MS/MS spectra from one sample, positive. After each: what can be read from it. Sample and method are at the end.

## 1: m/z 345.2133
70.0655 | 63 [C4H8N+]; 72.0812 | 71 [C4H10N+]; 86.0966 | 100 [C5H12N+]; 104.0530 | 31; 116.0710 | 19 [C5H10NO2+]; 141.1026 | 23 [C7H13N2O+]; 176.0923 | 26 [C7H14NO4+]; 186.1242 | 78 [C8H16N3O2+]; 199.1810 | 26 [C11H23N2O+]; 215.1392 | 79 [C10H19N2O3+]
Ion C15H29N4O5+, likely [M+H]+ of C15H28N4O5; structure open. Retention 117 s.

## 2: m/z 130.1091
60.0561 | 100; 71.0607 | 32 [C3H7N2+ (loss of CH5N3)]; 84.0445 | 22; 84.0809 | 19; 85.0510 | 24; 86.0965 | 31; 87.0041 | 35; 88.0870 | 17 [C3H10N3+ (loss of CH2N2)]; 113.9639 | 27; 130.1091 | 80 [C4H12N5+ precursor]
Ion C4H12N5+, likely [M+H]+ of C4H11N5; structure open. Class: Organonitrogen compounds. Retention 276 s.

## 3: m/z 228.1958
67.0546 | 31 [C5H7+]; 69.0702 | 22 [C5H9+]; 81.0701 | 43 [C6H9+]; 83.0857 | 42 [C6H11+]; 95.0856 | 100 [C7H11+]; 97.1013 | 27 [C7H13+]; 109.1014 | 69 [C8H13+]; 133.1015 | 23 [C10H13+ (loss of C3H13NO2)]; 175.1484 | 65 [C13H19+ (loss of 2 H2O + NH3)]; 193.1593 | 29 [C13H21O+ (loss of H2O + NH3)]
Composition C13H26NO2+; not identified further. Class: Fatty Acyls. Retention 241 s.

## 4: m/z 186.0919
70.0656 | 17 [C4H8N+]; 72.0812 | 18; 81.0700 | 39 [C6H9+]; 84.9599 | 41; 91.0542 | 100 [C7H7+ (loss of C5H5NO)]; 109.0649 | 31 [C7H9O+ (loss of C5H3N)]; 119.9756 | 18; 127.0756 | 26; 158.0965 | 39 [C11H12N+ (loss of CO)]; 186.0918 | 36 [C12H12NO+ precursor]
Composition C12H12NO+; not identified further. Possibly formed in the source. Retention 185 s.

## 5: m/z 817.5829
147.1172 | 8 [C11H15+]; 159.1169 | 8 [C12H15+]; 161.1326 | 8 [C12H17+]; 211.1484 | 8 [C16H19+]; 247.1694 | 12 [C16H23O2+]; 337.2528 | 14 [C24H33O+]; 355.2634 | 100 [C24H35O2+]; 356.2667 | 28; 373.2739 | 70 [C24H37O3+]; 374.2771 | 18
Composition C48H81O10+; not identified further. Class: Steroids and steroid derivatives. Retention 238 s.
Possible structures for C24H40O5 [2M+H]+ (probability): 30% cholic acid, CC(CCC(=O)O)C1CCC2C3C(O)CC4CC(O)CCC4(C)C3CC(O)C12C | 70% something else

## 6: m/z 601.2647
91.8886 | 3; 243.1130 | 11 [C14H15N2O2+]; 271.1445 | 5 [C16H19N2O2+]; 285.1235 | 22 [C16H17N2O3+]; 286.1274 | 4; 299.1392 | 100 [C17H19N2O3+]; 300.1427 | 20; 301.1555 | 9 [C17H21N2O3+]; 303.1342 | 19 [C16H19N2O4+]; 304.1385 | 4
Composition C33H37N4O7+; not identified further. Class: Tetrapyrroles and derivatives. Retention 243 s.

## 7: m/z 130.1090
60.0561 | 100; 71.0607 | 27 [C3H7N2+ (loss of CH5N3)]; 84.0445 | 18; 85.0510 | 20; 86.0965 | 29; 87.0042 | 29; 88.0043 | 17; 88.0870 | 18 [C3H10N3+ (loss of CH2N2)]; 113.9639 | 25; 130.1091 | 67 [C4H12N5+ precursor]
Ion C4H12N5+, likely [M+H]+ of C4H11N5; structure open. Class: Organonitrogen compounds. Retention 287 s.

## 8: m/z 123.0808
56.9653 | 9; 70.0129 | 14; 79.0181 | 59 [C5H3O+ (loss of C3H8)]; 81.0145 | 4; 88.0232 | 22; 95.0493 | 7 [C6H7O+ (loss of C2H4)]; 96.0446 | 6; 100.0244 | 13; 105.0701 | 5 [C8H9+ (loss of H2O)]; 123.0807 | 100 [C8H11O+ precursor]
Ion C8H11O+, likely [M+H]+ of C8H10O; structure open. Retention 161 s.

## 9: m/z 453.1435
153.0701 | 5 [C12H9+]; 178.0780 | 7; 180.0811 | 28 [C13H10N+]; 190.0655 | 32 [C14H8N+]; 201.0432 | 5 [C8H10ClN2O2+]; 206.0842 | 14 [C14H10N2+•]; 207.0921 | 100 [C14H11N2+]; 208.0956 | 13; 235.0979 | 66 [C14H11N4+]; 236.1015 | 10
Composition C22H22ClN6O3+; not identified further. Retention 228 s.

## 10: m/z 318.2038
70.0654 | 31 [C4H8N+]; 72.0810 | 34 [C4H10N+]; 85.0285 | 16 [C4H5O2+]; 86.0965 | 100 [C5H12N+]; 120.0809 | 35 [C8H10N+]; 143.1184 | 23 [C7H15N2O+]; 158.1179 | 22 [C8H16NO2+]; 159.1130 | 55 [C7H15N2O2+]; 173.1288 | 74 [C8H17N2O2+]; 201.1238 | 20 [C9H17N2O3+]
Ion C14H28N3O5+, likely [M+H]+ of C14H27N3O5; structure open. Class: Carboxylic acids and derivatives. Retention 131 s.
Possible structures for C14H27N3O5 [M+H]+ (probability): 6% Ser-Val-Ile, CCC(C)C(NC(=O)C(NC(=O)C(N)CO)C(C)C)C(=O)O | 4% Ser-Val-Leu, CC(C)CC(NC(=O)C(NC(=O)C(N)CO)C(C)C)C(=O)O | 3% Ser-Leu-Val, CC(C)CC(NC(=O)C(N)CO)C(=O)NC(C(=O)O)C(C)C | 87% something else

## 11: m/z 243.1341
70.0654 | 14 [C4H8N+]; 72.0811 | 7 [C4H10N+]; 84.0445 | 54 [C4H6NO+]; 86.0965 | 100 [C5H12N+]; 100.0758 | 7 [C5H10NO+]; 129.0662 | 7 [C5H9N2O2+]; 132.1022 | 53 [C6H14NO2+]; 197.1289 | 42 [C10H17N2O2+ (loss of CH2O2)]; 227.0848 | 61; 243.1343 | 9 [C11H19N2O4+ precursor]
Composition C11H19N2O4+; not identified further. Class: Carboxylic acids and derivatives. Retention 144 s.

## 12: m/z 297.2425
67.0546 | 41 [C5H7+]; 71.0859 | 60 [C5H11+]; 81.0701 | 81 [C6H9+]; 95.0856 | 77 [C7H11+]; 98.0601 | 56; 99.0806 | 34 [C6H11O+]; 109.1014 | 43 [C8H13+]; 121.1016 | 34 [C9H13+]; 227.0703 | 74; 279.2321 | 100 [C18H31O2+ (loss of H2O)]
Composition C18H33O3+; not identified further. Retention 287 s.

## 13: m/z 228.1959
67.0546 | 41 [C5H7+]; 81.0700 | 56 [C6H9+]; 83.0857 | 51 [C6H11+]; 95.0856 | 100 [C7H11+]; 97.1013 | 29 [C7H13+]; 109.1014 | 92 [C8H13+]; 119.0859 | 31 [C9H11+]; 133.1015 | 26 [C10H13+ (loss of C3H13NO2)]; 175.1484 | 68 [C13H19+ (loss of 2 H2O + NH3)]; 193.1592 | 32 [C13H21O+ (loss of H2O + NH3)]
Composition C13H26NO2+; not identified further. Class: Fatty Acyls. Retention 276 s.

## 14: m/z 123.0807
56.9653 | 17; 70.0130 | 15; 79.0181 | 82 [C5H3O+ (loss of C3H8)]; 88.0232 | 36; 95.0492 | 18 [C6H7O+ (loss of C2H4)]; 95.0855 | 5 [C7H11+ (loss of CO)]; 96.0444 | 8; 100.0244 | 11; 105.0701 | 6 [C8H9+ (loss of H2O)]; 123.0807 | 100 [C8H11O+ precursor]
Ion C8H11O+, likely [M+H]+ of C8H10O; structure open. Retention 122 s.

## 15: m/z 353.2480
81.0700 | 22 [C6H9+]; 95.0856 | 15 [C7H11+]; 105.0700 | 15 [C8H9+]; 145.1015 | 16 [C11H13+]; 157.1013 | 28 [C12H13+]; 159.1169 | 13 [C12H15+]; 211.1487 | 16 [C16H19+]; 225.1639 | 14 [C17H21+]; 252.1875 | 19 [C19H24+•]; 353.2481 | 100 [C24H33O2+ precursor]
Composition C24H33O2+; not identified further. Class: Steroids and steroid derivatives. Possibly formed in the source. Retention 252 s.

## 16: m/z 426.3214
105.0700 | 6 [C8H9+]; 107.0856 | 7 [C8H11+]; 145.1014 | 8 [C11H13+]; 147.1171 | 7 [C11H15+]; 159.1169 | 9 [C12H15+]; 213.1641 | 12 [C16H21+]; 337.2525 | 9 [C24H33O+ (loss of H11NO4)]; 355.2632 | 100 [C24H35O2+ (loss of H9NO3)]; 356.2665 | 27; 373.2738 | 17 [C24H37O3+ (loss of 2 H2O + NH3)]
Putatively cholic acid (C24H40O5, [M+NH4]+): CC(CCC(=O)O)C1CCC2C3C(O)CC4CC(O)CCC4(C)C3CC(O)C12C. Retention 226 s.

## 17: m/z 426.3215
107.0857 | 10 [C8H11+]; 147.1171 | 15 [C11H15+]; 159.1169 | 13 [C12H15+]; 161.1326 | 15 [C12H17+]; 213.1641 | 13 [C16H21+]; 247.1694 | 11; 355.2634 | 100 [C24H35O2+ (loss of H9NO3)]; 356.2667 | 29; 373.2739 | 86 [C24H37O3+ (loss of 2 H2O + NH3)]; 374.2772 | 24
Level 3: C24H40O5 | [M+NH4]+ | cholic acid or isomer | CC(CCC(=O)O)C1CCC2C3C(O)CC4CC(O)CCC4(C)C3CC(O)C12C. Retention 253 s.

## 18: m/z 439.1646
171.0685 | 11 [C8H12ClN2+]; 196.0762 | 7 [C13H10NO+]; 208.0760 | 6 [C14H10NO+]; 222.0788 | 4; 223.0867 | 100 [C14H11N2O+]; 224.0903 | 13; 251.0929 | 14 [C14H11N4O+]; 274.0974 | 3; 357.1711 | 3; 393.1479 | 6
Ion C22H24ClN6O2+, likely [M+H]+ of C22H23ClN6O2; structure open. Retention 214 s.

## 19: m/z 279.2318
67.0546 | 59 [C5H7+]; 69.0338 | 31 [C4H5O+]; 80.9481 | 28; 81.0700 | 73 [C6H9+]; 95.0856 | 71 [C7H11+]; 107.0857 | 67 [C8H11+]; 109.1012 | 36 [C8H13+]; 135.0808 | 100 [C9H11O+]; 149.0234 | 57; 279.2318 | 74 [C18H31O2+ precursor]
Composition C18H31O2+; not identified further. Retention 287 s.

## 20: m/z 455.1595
70.0655 | 17 [C4H8N+]; 86.0966 | 12 [C5H12N+]; 123.0443 | 9; 196.0766 | 5 [C13H10NO+]; 223.0868 | 100 [C14H11N2O+]; 224.0902 | 11; 229.1552 | 11; 251.0930 | 23 [C14H11N4O+]; 332.0999 | 9; 401.1719 | 7 [C22H21N6O2+ (loss of H3ClO)]
Ion C22H24ClN6O3+, likely [M+H]+ of C22H23ClN6O3; structure open. Retention 181 s.

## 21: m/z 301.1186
180.1022 | 46 [C10H14NO2+]; 226.0737 | 18 [C13H10N2O2+•]; 229.0970 | 12 [C13H13N2O2+ (loss of C3H4O2)]; 241.0972 | 80 [C14H13N2O2+ (loss of C2H4O2)]; 242.1005 | 15; 255.1130 | 22 [C15H15N2O2+ (loss of CH2O2)]; 256.0970 | 100 [C15H14NO3+ (loss of CH3NO)]; 257.1003 | 9; 283.1079 | 54 [C16H15N2O3+ (loss of H2O)]; 284.1109 | 11
Composition C16H17N2O4+; not identified further. Retention 174 s.

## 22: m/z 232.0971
80.0497 | 2; 91.0542 | 20 [C7H7+]; 158.0965 | 18 [C11H12N+ (loss of C2H2O3)]; 159.0998 | 2; 186.0917 | 100 [C12H12NO+ (loss of CH2O2)]; 187.0951 | 15; 232.0969 | 3 [C13H14NO3+ precursor]
Ion C13H14NO3+, likely [M+H]+ of C13H13NO3; structure open. Retention 183 s.

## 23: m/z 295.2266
67.0546 | 27 [C5H7+]; 69.0702 | 30 [C5H9+]; 71.0858 | 42 [C5H11+]; 81.0701 | 49 [C6H9+]; 95.0856 | 34 [C7H11+]; 99.0805 | 26 [C6H11O+]; 109.1013 | 30 [C8H13+]; 151.1120 | 30 [C10H15O+]; 277.2162 | 100 [C18H29O2+ (loss of H2O)]; 295.2272 | 99 [C18H31O3+ precursor]
Composition C18H31O3+; not identified further. Retention 245 s.

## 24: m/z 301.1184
85.0285 | 15 [C4H5O2+]; 180.1021 | 12 [C10H14NO2+]; 195.0922 | 16 [C13H11N2+]; 227.1180 | 15 [C14H15N2O+ (loss of C2H2O3)]; 255.1128 | 100 [C15H15N2O2+ (loss of CH2O2)]; 256.1165 | 19; 257.1285 | 87 [C15H17N2O2+ (loss of CO2)]; 283.1078 | 12 [C16H15N2O3+ (loss of H2O)]; 287.1026 | 44 [C15H15N2O4+ (loss of CH2)]; 301.1187 | 15 [C16H17N2O4+ precursor]
Composition C16H17N2O4+; not identified further. Retention 205 s.

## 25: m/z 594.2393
70.0655 | 15; 85.0285 | 71 [C4H5O2+]; 97.0285 | 43 [C5H5O2+]; 103.0390 | 60 [C4H7O3+]; 109.0285 | 20 [C6H5O2+]; 115.0393 | 11 [C5H7O3+]; 127.0392 | 100 [C6H7O3+]; 145.0498 | 79 [C6H9O4+]; 163.0603 | 50 [C6H11O5+]; 307.1027 | 14 [C12H19O9+]
Composition C25H40NO15+; not identified further. Retention 156 s.

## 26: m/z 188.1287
69.0702 | 14 [C5H9+]; 71.0494 | 15 [C4H7O+]; 72.0810 | 11; 83.0856 | 28 [C6H11+]; 93.0699 | 18 [C7H9+ (loss of C2H9NO3)]; 107.0856 | 18 [C8H11+ (loss of CH7NO3)]; 111.0806 | 100 [C7H11O+ (loss of C2H7NO2)]; 125.0964 | 88 [C8H13O+ (loss of CH5NO2)]; 153.0912 | 60 [C9H13O2+ (loss of H2O + NH3)]; 171.1018 | 19 [C9H15O3+ (loss of NH3)]
Ion C9H18NO3+, likely [M+NH4]+ of C9H14O3; structure open. Class: Lactones. Retention 148 s.
Possible structures for C9H14O3 [M+NH4]+ (probability): 6% 5-acetyl-4,4,5-trimethyloxolan-2-one, CC(=O)C1(C)OC(=O)CC1(C)C | 4% 7-acetyl-7-methyloxepan-2-one, CC(=O)C1(C)CCCCC(=O)O1 | 90% something else

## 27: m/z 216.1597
57.0704 | 13 [C4H9+]; 62.0605 | 100 [C2H8NO+]; 67.0545 | 19 [C5H7+]; 69.0702 | 10 [C5H9+]; 97.0648 | 10 [C6H9O+]; 109.1014 | 27 [C8H13+]; 119.0858 | 8 [C9H11+ (loss of C2H11NO3)]; 123.0807 | 30 [C8H11O+ (loss of C3H11NO2)]; 198.1496 | 43 [C11H20NO2+ (loss of H2O)]; 199.1335 | 15 [C11H19O3+ (loss of NH3)]
Ion C11H22NO3+, likely [M+H]+ of C11H21NO3; structure open. Class: Organonitrogen compounds. Retention 207 s.
Possible structures for C11H21NO3 [M+H]+ (probability): 11% O=CCCCCCCCC(=O)NCCO (in silico) | 7% CC(=O)CCCCCCC(=O)NCCO (in silico) | 82% something else

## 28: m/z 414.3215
60.0813 | 3; 81.0701 | 4; 85.0285 | 12 [C4H5O2+]; 95.0856 | 4 [C7H11+]; 107.0857 | 3; 109.1013 | 2; 119.0858 | 100 [C9H11+]; 120.0891 | 6; 135.0808 | 8 [C9H11O+]; 414.3213 | 11 [C23H44NO5+ precursor]
Composition C23H44NO5+; not identified further. Retention 285 s.

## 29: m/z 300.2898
60.0448 | 15 [C2H6NO+]; 72.0811 | 20 [C4H10N+]; 81.0700 | 13 [C6H9+]; 95.0856 | 14 [C7H11+]; 109.1014 | 11 [C8H13+]; 135.0444 | 23; 252.2690 | 10 [C17H34N+ (loss of CH4O2)]; 264.2690 | 9 [C18H34N+ (loss of 2 H2O)]; 282.2791 | 100 [C18H36NO+ (loss of H2O)]; 283.2824 | 23
Ion C18H38NO2+, likely [M+H]+ of C18H37NO2; structure open. Retention 285 s.
Possible structures for C18H37NO2 [M+H]+ (probability): 6% 5-hydroxy,3E-sphingosine, CCCCCCCCCCCCCC(O)C=CC(N)CO | 4% 6-dodecyl-2-(hydroxymethyl)piperidin-3-ol, CCCCCCCCCCCCC1CCC(O)C(CO)N1 | 4% 1-[(2S,3R)-3-(hydroxymethyl)aziridin-2-yl]pentadecan-1-ol, CCCCCCCCCCCCCCC(O)C1NC1CO | 86% something else

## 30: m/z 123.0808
56.9653 | 11; 67.0546 | 4 [C5H7+ (loss of C3H4O)]; 70.0129 | 10; 79.0181 | 43 [C5H3O+ (loss of C3H8)]; 81.0700 | 6 [C6H9+ (loss of C2H2O)]; 88.0233 | 22; 95.0492 | 8 [C6H7O+ (loss of C2H4)]; 96.0444 | 7; 100.0243 | 10; 123.0807 | 100 [C8H11O+ precursor]
Composition C8H11O+; not identified further. Possibly formed in the source. Retention 148 s.

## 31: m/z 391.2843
71.0858 | 14 [C5H11+]; 145.1014 | 11 [C11H13+]; 149.0235 | 100 [C8H5O3+]; 159.1169 | 11 [C12H15+]; 213.1640 | 12 [C16H21+]; 319.2421 | 14 [C24H31+ (loss of H8O4)]; 337.2527 | 29 [C24H33O+ (loss of 3 H2O)]; 355.2632 | 95 [C24H35O2+ (loss of 2 H2O)]; 356.2666 | 34; 373.2737 | 16 [C24H37O3+ (loss of H2O)]
Composition C24H39O4+; not identified further. Class: Steroids and steroid derivatives. Retention 225 s.

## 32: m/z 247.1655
72.0811 | 62 [C4H10N+]; 74.0603 | 58 [C3H8NO+]; 86.0965 | 99 [C5H12N+]; 87.0999 | 52; 124.0873 | 25; 146.1178 | 100 [C7H16NO2+]; 173.1287 | 44 [C8H17N2O2+ (loss of C3H6O2)]; 188.0712 | 15; 224.9279 | 22; 247.1654 | 15 [C11H23N2O4+ precursor]
Ion C11H23N2O4+, likely [M+H]+ of C11H22N2O4; structure open. Class: Carboxylic acids and derivatives. Retention 129 s.

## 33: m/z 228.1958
55.0548 | 23 [C4H7+]; 67.0546 | 40 [C5H7+]; 81.0701 | 45 [C6H9+]; 83.0857 | 49 [C6H11+]; 95.0856 | 100 [C7H11+]; 97.1012 | 30 [C7H13+]; 109.1014 | 80 [C8H13+]; 133.1015 | 25 [C10H13+ (loss of C3H13NO2)]; 175.1485 | 63 [C13H19+ (loss of 2 H2O + NH3)]; 193.1592 | 27 [C13H21O+ (loss of H2O + NH3)]
Composition C13H26NO2+; not identified further. Class: Fatty Acyls. Retention 264 s.

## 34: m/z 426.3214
145.1014 | 4 [C11H13+]; 159.1169 | 5 [C12H15+]; 213.1641 | 7 [C16H21+]; 245.1536 | 6; 319.2422 | 5; 337.2526 | 7 [C24H33O+ (loss of H11NO4)]; 355.2632 | 100 [C24H35O2+ (loss of H9NO3)]; 356.2666 | 30; 373.2738 | 34 [C24H37O3+ (loss of 2 H2O + NH3)]; 374.2771 | 10
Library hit: cholic acid; C24H40O5; [M+NH4]+; CC(CCC(=O)O)C1CCC2C3C(O)CC4CC(O)CCC4(C)C3CC(O)C12C. Belongs to Lipids and lipid-like molecules > Steroids and steroid derivatives. Retention 264 s.

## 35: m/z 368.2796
60.0812 | 13 [C3H10N+]; 81.0700 | 3; 85.0285 | 100 [C4H5O2+]; 95.0855 | 3; 109.1013 | 3; 121.1014 | 2; 144.1022 | 4; 311.2217 | 3; 368.2796 | 16 [C21H38NO4+ precursor]
Lipid: CAR 14:2 (C21H37NO4, [M+H]+). Retention 278 s.

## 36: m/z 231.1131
130.0655 | 19 [C9H8N+ indolylmethyl (quinolinium)]; 144.0811 | 8 [C10H10N+ (loss of C3H5NO2)]; 146.0603 | 13 [C9H8NO+ (loss of C4H7NO)]; 154.0653 | 6 [C11H8N+ (loss of C2H7NO2)]; 158.0965 | 100 [C11H12N+ (loss of C2H3NO2)]; 159.0998 | 14; 168.0810 | 19 [C12H10N+ (loss of CH5NO2)]; 188.0710 | 32 [C11H10NO2+ (loss of C2H5N)]; 214.0865 | 29 [C13H12NO2+ (loss of NH3)]; 231.1129 | 20 [C13H15N2O2+ precursor]
[M+H]+ of Tetrahydroharman-3-carboxylic acid (C13H14N2O2); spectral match. C1c2c([nH]c3ccccc23)C(C)NC1C(=O)O. Belongs to Alkaloids and derivatives / Harmala alkaloids. Retention 122 s.

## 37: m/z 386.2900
60.0812 | 18 [C3H10N+]; 69.0702 | 17 [C5H9+]; 81.0700 | 23 [C6H9+]; 85.0285 | 100 [C4H5O2+]; 89.0598 | 15; 95.0855 | 17 [C7H11+]; 109.1014 | 15 [C8H13+]; 115.0868 | 35; 282.2792 | 25 [C18H36NO+]; 386.2904 | 29 [C21H40NO5+ precursor]
CAR 14:1;O, C21H39NO5, [M+H]+; acylcarnitine by its class-specific fragments. Retention 274 s.

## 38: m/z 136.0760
55.9349 | 18; 79.0215 | 10; 81.0699 | 12 [C6H9+ (loss of C2HNO)]; 91.0543 | 100 [C7H7+ (loss of CH3NO)]; 95.0855 | 10; 109.0762 | 10; 118.0654 | 12 [C8H8N+ (loss of H2O)]; 119.0493 | 25 [C8H7O+ (loss of NH3)]; 128.9511 | 30; 136.0762 | 59 [C8H10NO+ precursor]
Composition C8H10NO+; not identified further. Possibly formed in the source. Retention 120 s.
